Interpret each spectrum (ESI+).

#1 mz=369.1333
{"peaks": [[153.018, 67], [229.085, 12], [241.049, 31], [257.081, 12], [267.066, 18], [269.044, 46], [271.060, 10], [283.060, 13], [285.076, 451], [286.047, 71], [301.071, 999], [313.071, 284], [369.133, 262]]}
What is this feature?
[M+H]+, C21H20O6, COc1c(O)cc(-c2coc3cc(O)cc(O)c3c2=O)cc1CC=C(C)C, 5,7-Dihydroxy-3-[3-hydroxy-4-methoxy-5-(3-methylbut-2-enyl)phenyl]chromen-4-one [level 2] Ambiguous: COc1c(O)cc(-c2coc3cc(O)cc(O)c3c2=O)cc1C=CC(C)C fits too. Class: Phenylpropanoids and polyketides > Isoflavonoids. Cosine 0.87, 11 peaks. RT 7.3 min.
Peak formulas, by exact mass: 369.133: C21H21O6+ (precursor) | 313.071: C17H13O6+ | 301.071: C16H13O6+ | 285.076: C16H13O5+ | 283.060: C16H11O5+ | 271.060: C15H11O5+ | 269.044: C15H9O5+ | 267.066: C16H11O4+ | 257.081: C15H13O4+ | 241.049: C14H9O4+ | 153.018: C7H5O4+

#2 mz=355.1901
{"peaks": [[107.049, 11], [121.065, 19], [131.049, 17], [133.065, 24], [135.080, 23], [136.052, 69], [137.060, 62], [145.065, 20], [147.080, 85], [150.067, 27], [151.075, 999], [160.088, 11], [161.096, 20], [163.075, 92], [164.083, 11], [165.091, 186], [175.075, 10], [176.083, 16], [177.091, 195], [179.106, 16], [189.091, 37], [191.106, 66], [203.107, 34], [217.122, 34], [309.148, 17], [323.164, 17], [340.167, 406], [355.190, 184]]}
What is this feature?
The ion is C22H27O4+. RT 7.2 min.
Peak formulas, by exact mass: 355.190: C22H27O4+ (precursor) | 340.167: C21H24O4+• | 191.106: C12H15O2+ | 177.091: C11H13O2+ | 165.091: C10H13O2+ | 163.075: C10H11O2+ | 151.075: C9H11O2+ | 147.080: C10H11O+ | 137.060: C8H9O2+

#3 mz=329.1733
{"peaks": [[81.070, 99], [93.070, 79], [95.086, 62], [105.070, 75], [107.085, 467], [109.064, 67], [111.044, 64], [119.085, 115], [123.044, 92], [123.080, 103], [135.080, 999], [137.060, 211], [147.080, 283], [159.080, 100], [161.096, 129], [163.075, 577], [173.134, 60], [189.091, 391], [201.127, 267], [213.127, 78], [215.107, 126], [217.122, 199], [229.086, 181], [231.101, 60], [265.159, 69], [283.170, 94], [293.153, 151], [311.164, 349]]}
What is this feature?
The ion is C20H25O4+. RT 7.3 min.
Peak formulas, by exact mass: 311.164: C20H23O3+ | 293.153: C20H21O2+ | 283.170: C19H23O2+ | 231.101: C14H15O3+ | 229.086: C14H13O3+ | 217.122: C14H17O2+ | 215.107: C14H15O2+ | 213.127: C15H17O+ | 201.127: C14H17O+ | 189.091: C12H13O2+ | 163.075: C10H11O2+ | 161.096: C11H13O+ | 159.080: C11H11O+ | 147.080: C10H11O+ | 137.060: C8H9O2+ | 135.080: C9H11O+ | 123.080: C8H11O+ | 123.044: C7H7O2+ | 119.085: C9H11+ | 111.044: C6H7O2+ | 109.064: C7H9O+ | 107.085: C8H11+ | 105.070: C8H9+ | 95.086: C7H11+ | 93.070: C7H9+ | 81.070: C6H9+

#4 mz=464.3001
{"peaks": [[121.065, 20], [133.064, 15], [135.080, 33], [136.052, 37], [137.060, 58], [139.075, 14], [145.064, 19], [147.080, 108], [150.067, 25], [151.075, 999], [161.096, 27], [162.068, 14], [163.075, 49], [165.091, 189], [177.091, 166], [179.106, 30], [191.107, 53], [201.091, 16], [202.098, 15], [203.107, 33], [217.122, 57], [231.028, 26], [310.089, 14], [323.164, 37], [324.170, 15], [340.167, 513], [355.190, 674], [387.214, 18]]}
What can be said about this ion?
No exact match. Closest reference: 4-[(2R,3R)-3-[(3,4-dimethoxyphenyl)methyl]-4-methoxy-2-(methoxymethyl)butyl]-1,2-dimethoxybenzene, COCC(Cc1ccc(OC)c(OC)c1)C(COC)Cc1ccc(OC)c(OC)c1 ([M+NH4]+ 436.2694), shifted by +28.0313 (+C2H4). So [M+NH4]+ of C26H38O6. The link is tentative. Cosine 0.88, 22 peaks. RT 7.2 min.
Peak formulas, by exact mass: 217.122: C14H17O2+ | 203.107: C13H15O2+ | 191.107: C12H15O2+ | 179.106: C11H15O2+ | 177.091: C11H13O2+ | 165.091: C10H13O2+ | 163.075: C10H11O2+ | 161.096: C11H13O+ | 151.075: C9H11O2+ | 147.080: C10H11O+ | 145.064: C10H9O+ | 137.060: C8H9O2+ | 135.080: C9H11O+ | 133.064: C9H9O+ | 121.065: C8H9O+

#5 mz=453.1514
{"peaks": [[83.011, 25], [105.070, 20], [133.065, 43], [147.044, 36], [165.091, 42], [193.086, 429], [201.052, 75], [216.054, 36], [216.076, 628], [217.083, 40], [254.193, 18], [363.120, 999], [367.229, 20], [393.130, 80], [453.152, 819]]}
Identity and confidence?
Ion C23H26NaO8+, likely [M+Na]+ of C23H26O8; structure open. Likely class: Benzene and substituted derivatives. RT 7.2 min.
Peak formulas, by exact mass: 453.152: C23H26NaO8+ (precursor) | 393.130: C21H22NaO6+ | 363.120: C20H20NaO5+ | 217.083: C11H14NaO3+ | 216.076: C11H13NaO3+• | 201.052: C10H10NaO3+ | 193.086: C11H13O3+ | 165.091: C10H13O2+ | 133.065: C9H9O+
Possible structures for C23H26O8 [M+Na]+ (probability): 9% C=CCc1cc(OC)c(OC(CO)C(OC(C)=O)c2ccc3c(c2)OCO3)c(OC)c1 (in silico) | 4% C=CCc1cc(OC)c(OC(C)C(OC(C)=O)c2cc(O)c3c(c2)OCO3)c(OC)c1 (in silico) | 3% C=CCc1cc(OC)c(OC(C)C(OC(C)=O)c2cc3c(cc2O)OCO3)c(OC)c1 (in silico) | 84% none of these

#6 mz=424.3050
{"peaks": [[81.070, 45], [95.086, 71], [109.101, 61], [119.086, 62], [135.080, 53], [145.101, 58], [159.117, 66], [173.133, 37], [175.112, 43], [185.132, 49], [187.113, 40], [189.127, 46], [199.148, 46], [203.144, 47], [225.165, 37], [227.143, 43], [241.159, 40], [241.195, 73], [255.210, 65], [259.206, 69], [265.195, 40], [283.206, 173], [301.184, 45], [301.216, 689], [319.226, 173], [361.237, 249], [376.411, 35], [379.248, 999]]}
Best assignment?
The ion is C24H42NO5+. RT 6.8 min.
Peak formulas, by exact mass: 379.248: C22H35O5+ | 361.237: C22H33O4+ | 319.226: C20H31O3+ | 259.206: C18H27O+ | 227.143: C16H19O+ | 203.144: C14H19O+ | 199.148: C15H19+ | 189.127: C13H17O+ | 185.132: C14H17+ | 175.112: C12H15O+ | 159.117: C12H15+ | 145.101: C11H13+ | 135.080: C9H11O+ | 119.086: C9H11+ | 109.101: C8H13+ | 95.086: C7H11+ | 81.070: C6H9+

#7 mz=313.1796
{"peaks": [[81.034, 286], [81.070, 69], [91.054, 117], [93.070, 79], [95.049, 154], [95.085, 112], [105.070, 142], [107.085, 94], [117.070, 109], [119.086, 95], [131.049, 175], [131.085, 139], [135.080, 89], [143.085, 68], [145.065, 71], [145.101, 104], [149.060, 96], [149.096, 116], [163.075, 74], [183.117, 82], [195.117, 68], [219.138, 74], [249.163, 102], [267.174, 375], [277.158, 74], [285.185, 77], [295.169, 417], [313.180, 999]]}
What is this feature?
The ion is C20H25O3+. RT 7.0 min.
Peak formulas, by exact mass: 313.180: C20H25O3+ (precursor) | 295.169: C20H23O2+ | 285.185: C19H25O2+ | 277.158: C20H21O+ | 267.174: C19H23O+ | 249.163: C19H21+ | 219.138: C14H19O2+ | 195.117: C15H15+ | 183.117: C14H15+ | 163.075: C10H11O2+ | 149.096: C10H13O+ | 149.060: C9H9O2+ | 145.101: C11H13+ | 145.065: C10H9O+ | 143.085: C11H11+ | 135.080: C9H11O+ | 131.085: C10H11+ | 131.049: C9H7O+ | 119.086: C9H11+ | 117.070: C9H9+ | 107.085: C8H11+ | 105.070: C8H9+ | 95.085: C7H11+ | 95.049: C6H7O+ | 93.070: C7H9+ | 91.054: C7H7+ | 81.070: C6H9+ | 81.034: C5H5O+

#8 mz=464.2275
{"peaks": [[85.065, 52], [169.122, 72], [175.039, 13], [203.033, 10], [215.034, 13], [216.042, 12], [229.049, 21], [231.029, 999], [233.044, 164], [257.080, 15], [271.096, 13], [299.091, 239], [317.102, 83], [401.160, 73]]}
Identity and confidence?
Ion C24H34NO8+, likely [M+NH4]+ of C24H30O8; structure open. Likely class: Coumarins and derivatives. RT 6.9 min.
Peak formulas, by exact mass: 401.160: C22H25O7+ | 317.102: C17H17O6+ | 233.044: C12H9O5+ | 231.029: C12H7O5+ | 169.122: C10H17O2+ | 85.065: C5H9O+
Possible structures for C24H30O8 [M+NH4]+ (probability): 22% CCOC(C)(C)C(COc1c2occc2c(OC)c2ccc(=O)oc12)OC(=O)CC(C)C (in silico) | 78% none of these

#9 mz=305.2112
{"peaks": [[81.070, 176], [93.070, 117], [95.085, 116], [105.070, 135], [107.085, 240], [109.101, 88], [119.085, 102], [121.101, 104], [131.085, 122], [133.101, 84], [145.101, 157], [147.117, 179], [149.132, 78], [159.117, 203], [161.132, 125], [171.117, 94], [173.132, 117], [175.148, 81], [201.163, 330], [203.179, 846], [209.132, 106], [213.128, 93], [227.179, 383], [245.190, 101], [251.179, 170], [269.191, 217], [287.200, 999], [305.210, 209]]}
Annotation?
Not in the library, but it fragments like 4-hydroxy-6-[2-(2-methyl-1,2,4a,5,6,7,8,8a-octahydronaphthalen-1-yl)ethyl]oxan-2-one (CC1C=CC2CCCCC2C1CCC1CC(O)CC(=O)O1) offset by +12.0000 = +C. Ion C19H29O3+, neutral C19H28O3. The link is tentative. RT 6.8 min.
Peak formulas, by exact mass: 305.210: C19H29O3+ (precursor) | 287.200: C19H27O2+ | 269.191: C19H25O+ | 251.179: C19H23+ | 245.190: C17H25O+ | 227.179: C17H23+ | 201.163: C15H21+ | 175.148: C13H19+ | 173.132: C13H17+ | 171.117: C13H15+ | 161.132: C12H17+ | 159.117: C12H15+ | 149.132: C11H17+ | 147.117: C11H15+ | 145.101: C11H13+ | 133.101: C10H13+ | 131.085: C10H11+ | 121.101: C9H13+ | 119.085: C9H11+ | 109.101: C8H13+ | 107.085: C8H11+ | 105.070: C8H9+ | 95.085: C7H11+ | 93.070: C7H9+ | 81.070: C6H9+

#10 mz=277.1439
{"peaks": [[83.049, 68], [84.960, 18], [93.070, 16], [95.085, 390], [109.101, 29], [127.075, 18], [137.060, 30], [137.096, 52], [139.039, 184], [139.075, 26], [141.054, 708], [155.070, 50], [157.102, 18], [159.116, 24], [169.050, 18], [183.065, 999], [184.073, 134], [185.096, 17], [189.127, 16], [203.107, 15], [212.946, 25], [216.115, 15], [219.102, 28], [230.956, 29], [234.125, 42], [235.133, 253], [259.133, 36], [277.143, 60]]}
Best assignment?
The ion is C16H21O4+. Likely class: Pyrans. RT 7.1 min.
Peak formulas, by exact mass: 277.143: C16H21O4+ (precursor) | 235.133: C14H19O3+ | 184.073: C9H12O4+• | 183.065: C9H11O4+ | 155.070: C8H11O3+ | 141.054: C7H9O3+ | 139.039: C7H7O3+ | 137.096: C9H13O+ | 95.085: C7H11+ | 83.049: C5H7O+

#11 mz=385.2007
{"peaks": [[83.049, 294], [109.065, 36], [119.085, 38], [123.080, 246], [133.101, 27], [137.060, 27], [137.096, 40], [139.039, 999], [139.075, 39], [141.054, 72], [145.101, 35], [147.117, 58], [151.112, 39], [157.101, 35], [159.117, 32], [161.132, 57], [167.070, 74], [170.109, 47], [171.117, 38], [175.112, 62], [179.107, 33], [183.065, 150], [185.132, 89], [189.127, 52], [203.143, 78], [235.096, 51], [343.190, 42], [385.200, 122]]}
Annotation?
The ion is C23H29O5+. RT 7.1 min.
Peak formulas, by exact mass: 385.200: C23H29O5+ (precursor) | 343.190: C21H27O4+ | 235.096: C13H15O4+ | 203.143: C14H19O+ | 189.127: C13H17O+ | 185.132: C14H17+ | 183.065: C9H11O4+ | 175.112: C12H15O+ | 167.070: C9H11O3+ | 161.132: C12H17+ | 147.117: C11H15+ | 141.054: C7H9O3+ | 139.039: C7H7O3+ | 123.080: C8H11O+ | 83.049: C5H7O+

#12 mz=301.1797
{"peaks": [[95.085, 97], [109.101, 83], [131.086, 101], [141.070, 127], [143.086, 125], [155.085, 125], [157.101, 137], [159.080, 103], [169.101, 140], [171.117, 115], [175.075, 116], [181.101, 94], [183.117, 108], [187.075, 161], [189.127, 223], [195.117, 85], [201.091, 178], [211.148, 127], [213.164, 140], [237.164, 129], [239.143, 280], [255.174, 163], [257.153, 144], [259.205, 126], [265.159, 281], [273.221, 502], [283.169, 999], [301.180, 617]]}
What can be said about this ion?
The ion is C19H25O3+. RT 7.0 min.
Peak formulas, by exact mass: 301.180: C19H25O3+ (precursor) | 283.169: C19H23O2+ | 265.159: C19H21O+ | 257.153: C17H21O2+ | 255.174: C18H23O+ | 239.143: C17H19O+ | 237.164: C18H21+ | 213.164: C16H21+ | 211.148: C16H19+ | 201.091: C13H13O2+ | 195.117: C15H15+ | 189.127: C13H17O+ | 187.075: C12H11O2+ | 183.117: C14H15+ | 181.101: C14H13+ | 175.075: C11H11O2+ | 171.117: C13H15+ | 169.101: C13H13+ | 159.080: C11H11O+ | 157.101: C12H13+ | 155.085: C12H11+ | 143.086: C11H11+ | 141.070: C11H9+ | 131.086: C10H11+ | 109.101: C8H13+ | 95.085: C7H11+

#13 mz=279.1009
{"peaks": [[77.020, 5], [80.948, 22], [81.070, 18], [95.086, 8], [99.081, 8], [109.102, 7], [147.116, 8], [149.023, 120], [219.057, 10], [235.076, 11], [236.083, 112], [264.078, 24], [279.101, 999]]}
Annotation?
The ion is C18H15O3+. RT 6.9 min.
Peak formulas, by exact mass: 279.101: C18H15O3+ (precursor) | 264.078: C17H12O3+• | 236.083: C16H12O2+• | 235.076: C16H11O2+ | 149.023: C8H5O3+ | 81.070: C6H9+

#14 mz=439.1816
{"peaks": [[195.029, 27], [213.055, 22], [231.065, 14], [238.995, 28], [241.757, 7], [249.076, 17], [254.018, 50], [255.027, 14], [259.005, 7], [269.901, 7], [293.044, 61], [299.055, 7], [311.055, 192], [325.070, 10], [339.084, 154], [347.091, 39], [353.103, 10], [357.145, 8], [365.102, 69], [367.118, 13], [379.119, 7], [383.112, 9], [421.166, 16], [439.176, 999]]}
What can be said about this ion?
Unknown. RT 7.1 min.

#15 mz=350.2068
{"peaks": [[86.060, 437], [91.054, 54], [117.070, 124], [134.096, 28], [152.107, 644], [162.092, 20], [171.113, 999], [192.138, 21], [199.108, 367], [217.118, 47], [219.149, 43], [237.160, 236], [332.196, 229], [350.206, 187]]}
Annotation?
The ion is C18H28N3O4+. Likely class: Carboxylic acids and derivatives. RT 7.3 min.
Peak formulas, by exact mass: 350.206: C18H28N3O4+ (precursor) | 332.196: C18H26N3O3+ | 237.160: C13H21N2O2+ | 219.149: C13H19N2O+ | 217.118: C9H17N2O4+ | 199.108: C9H15N2O3+ | 171.113: C8H15N2O2+ | 152.107: C9H14NO+ | 117.070: C9H9+ | 91.054: C7H7+ | 86.060: C4H8NO+

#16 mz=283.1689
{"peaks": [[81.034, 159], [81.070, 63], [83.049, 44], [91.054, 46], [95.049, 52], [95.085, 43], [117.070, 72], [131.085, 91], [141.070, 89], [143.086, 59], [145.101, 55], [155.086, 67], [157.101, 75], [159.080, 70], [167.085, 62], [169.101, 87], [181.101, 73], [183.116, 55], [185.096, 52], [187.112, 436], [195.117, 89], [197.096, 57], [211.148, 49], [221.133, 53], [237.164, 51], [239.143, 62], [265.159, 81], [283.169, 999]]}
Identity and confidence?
The ion is C19H23O2+. RT 6.9 min.
Peak formulas, by exact mass: 283.169: C19H23O2+ (precursor) | 265.159: C19H21O+ | 239.143: C17H19O+ | 237.164: C18H21+ | 221.133: C17H17+ | 211.148: C16H19+ | 197.096: C14H13O+ | 195.117: C15H15+ | 187.112: C13H15O+ | 185.096: C13H13O+ | 183.116: C14H15+ | 181.101: C14H13+ | 169.101: C13H13+ | 167.085: C13H11+ | 159.080: C11H11O+ | 157.101: C12H13+ | 155.086: C12H11+ | 145.101: C11H13+ | 143.086: C11H11+ | 141.070: C11H9+ | 131.085: C10H11+ | 117.070: C9H9+ | 95.085: C7H11+ | 95.049: C6H7O+ | 91.054: C7H7+ | 83.049: C5H7O+ | 81.070: C6H9+ | 81.034: C5H5O+

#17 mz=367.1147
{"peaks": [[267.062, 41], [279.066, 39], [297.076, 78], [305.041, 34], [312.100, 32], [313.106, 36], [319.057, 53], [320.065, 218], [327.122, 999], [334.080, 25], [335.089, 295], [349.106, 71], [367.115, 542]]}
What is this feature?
Ion C19H20NaO6+, likely [M+Na]+ of C19H20O6; structure open. RT 6.9 min.
Peak formulas, by exact mass: 367.115: C19H20NaO6+ (precursor) | 349.106: C19H18NaO5+ | 335.089: C18H16NaO5+ | 327.122: C19H19O5+ | 297.076: C17H13O5+ | 267.062: C14H12NaO4+

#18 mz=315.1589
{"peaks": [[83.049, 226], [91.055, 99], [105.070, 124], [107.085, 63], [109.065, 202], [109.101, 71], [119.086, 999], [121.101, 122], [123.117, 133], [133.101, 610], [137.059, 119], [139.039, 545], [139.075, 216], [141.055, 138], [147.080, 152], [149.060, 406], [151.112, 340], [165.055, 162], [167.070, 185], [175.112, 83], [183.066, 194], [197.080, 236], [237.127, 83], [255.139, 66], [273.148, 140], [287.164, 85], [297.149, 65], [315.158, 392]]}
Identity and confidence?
The ion is C19H23O4+. RT 7.1 min.
Peak formulas, by exact mass: 315.158: C19H23O4+ (precursor) | 297.149: C19H21O3+ | 287.164: C18H23O3+ | 273.148: C17H21O3+ | 237.127: C17H17O+ | 197.080: C10H13O4+ | 183.066: C9H11O4+ | 175.112: C12H15O+ | 167.070: C9H11O3+ | 165.055: C9H9O3+ | 151.112: C10H15O+ | 149.060: C9H9O2+ | 147.080: C10H11O+ | 141.055: C7H9O3+ | 139.075: C8H11O2+ | 139.039: C7H7O3+ | 137.059: C8H9O2+ | 133.101: C10H13+ | 123.117: C9H15+ | 121.101: C9H13+ | 119.086: C9H11+ | 109.101: C8H13+ | 109.065: C7H9O+ | 107.085: C8H11+ | 105.070: C8H9+ | 91.055: C7H7+ | 83.049: C5H7O+

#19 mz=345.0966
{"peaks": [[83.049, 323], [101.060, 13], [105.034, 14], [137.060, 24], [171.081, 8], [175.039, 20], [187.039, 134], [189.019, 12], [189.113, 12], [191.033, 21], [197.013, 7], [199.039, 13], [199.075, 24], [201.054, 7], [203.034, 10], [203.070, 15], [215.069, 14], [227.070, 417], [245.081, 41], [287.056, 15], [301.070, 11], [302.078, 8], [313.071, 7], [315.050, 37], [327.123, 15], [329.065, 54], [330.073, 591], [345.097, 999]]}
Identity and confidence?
The ion is C18H17O7+. Likely class: Flavonoids. RT 6.7 min.
Peak formulas, by exact mass: 345.097: C18H17O7+ (precursor) | 330.073: C17H14O7+• | 329.065: C17H13O7+ | 315.050: C16H11O7+ | 245.081: C14H13O4+ | 227.070: C14H11O3+ | 199.075: C13H11O2+ | 187.039: C11H7O3+ | 137.060: C8H9O2+ | 83.049: C5H7O+

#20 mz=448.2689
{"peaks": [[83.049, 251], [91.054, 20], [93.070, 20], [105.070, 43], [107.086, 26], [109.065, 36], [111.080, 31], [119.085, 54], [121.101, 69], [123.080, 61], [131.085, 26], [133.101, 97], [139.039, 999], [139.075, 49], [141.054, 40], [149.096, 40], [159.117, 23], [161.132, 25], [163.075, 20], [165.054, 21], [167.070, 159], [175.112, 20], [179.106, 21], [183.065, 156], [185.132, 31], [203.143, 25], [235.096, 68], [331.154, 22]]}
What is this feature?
Ion C25H38NO6+, likely [M+NH4]+ of C25H34O6; structure open. RT 7.1 min.
Peak formulas, by exact mass: 235.096: C13H15O4+ | 183.065: C9H11O4+ | 167.070: C9H11O3+ | 139.075: C8H11O2+ | 139.039: C7H7O3+ | 133.101: C10H13+ | 123.080: C8H11O+ | 121.101: C9H13+ | 119.085: C9H11+ | 105.070: C8H9+ | 83.049: C5H7O+

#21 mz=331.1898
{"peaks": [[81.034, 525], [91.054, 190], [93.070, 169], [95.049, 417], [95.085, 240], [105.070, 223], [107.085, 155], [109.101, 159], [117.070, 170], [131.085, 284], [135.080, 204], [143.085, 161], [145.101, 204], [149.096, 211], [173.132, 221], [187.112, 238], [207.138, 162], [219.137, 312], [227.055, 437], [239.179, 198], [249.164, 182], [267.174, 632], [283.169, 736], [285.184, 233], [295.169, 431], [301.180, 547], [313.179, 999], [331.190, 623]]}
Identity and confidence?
The ion is C20H27O4+. RT 6.9 min.
Peak formulas, by exact mass: 331.190: C20H27O4+ (precursor) | 313.179: C20H25O3+ | 301.180: C19H25O3+ | 295.169: C20H23O2+ | 285.184: C19H25O2+ | 283.169: C19H23O2+ | 267.174: C19H23O+ | 249.164: C19H21+ | 239.179: C18H23+ | 219.137: C14H19O2+ | 207.138: C13H19O2+ | 187.112: C13H15O+ | 173.132: C13H17+ | 149.096: C10H13O+ | 145.101: C11H13+ | 143.085: C11H11+ | 135.080: C9H11O+ | 131.085: C10H11+ | 117.070: C9H9+ | 109.101: C8H13+ | 107.085: C8H11+ | 105.070: C8H9+ | 95.085: C7H11+ | 95.049: C6H7O+ | 93.070: C7H9+ | 91.054: C7H7+ | 81.034: C5H5O+
Possible structures for C20H26O4 [M+H]+ (probability): 10% Dehydrohautriwaic acid, CC1CCC2(CO)C(C(=O)O)=CC=CC2C1(C)CCc1ccoc1 | 90% none of these

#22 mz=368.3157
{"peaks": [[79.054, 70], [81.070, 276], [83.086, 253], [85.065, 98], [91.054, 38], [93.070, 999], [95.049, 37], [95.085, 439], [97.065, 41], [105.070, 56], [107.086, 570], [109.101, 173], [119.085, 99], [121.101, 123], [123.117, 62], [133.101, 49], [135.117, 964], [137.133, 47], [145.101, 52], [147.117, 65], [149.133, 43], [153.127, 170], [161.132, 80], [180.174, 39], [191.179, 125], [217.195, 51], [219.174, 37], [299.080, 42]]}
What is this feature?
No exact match. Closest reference: FA 18:1;O ([M+CH3CN+H]+ 340.2846), shifted by +28.0313 (+C2H4). Likely C20H38O3, observed as [M+CH3CN+H]+. The formula is firmer than the structure. RT 7.2 min.
Peak formulas, by exact mass: 191.179: C14H23+ | 161.132: C12H17+ | 153.127: C10H17O+ | 149.133: C11H17+ | 147.117: C11H15+ | 145.101: C11H13+ | 137.133: C10H17+ | 135.117: C10H15+ | 133.101: C10H13+ | 123.117: C9H15+ | 121.101: C9H13+ | 119.085: C9H11+ | 109.101: C8H13+ | 107.086: C8H11+ | 105.070: C8H9+ | 97.065: C6H9O+ | 95.085: C7H11+ | 95.049: C6H7O+ | 93.070: C7H9+ | 91.054: C7H7+ | 85.065: C5H9O+ | 83.086: C6H11+ | 81.070: C6H9+ | 79.054: C6H7+

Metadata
MS platform: Q Exactive
Material: NIH natural product standard mixture
Treatment: post-column water (control)
Data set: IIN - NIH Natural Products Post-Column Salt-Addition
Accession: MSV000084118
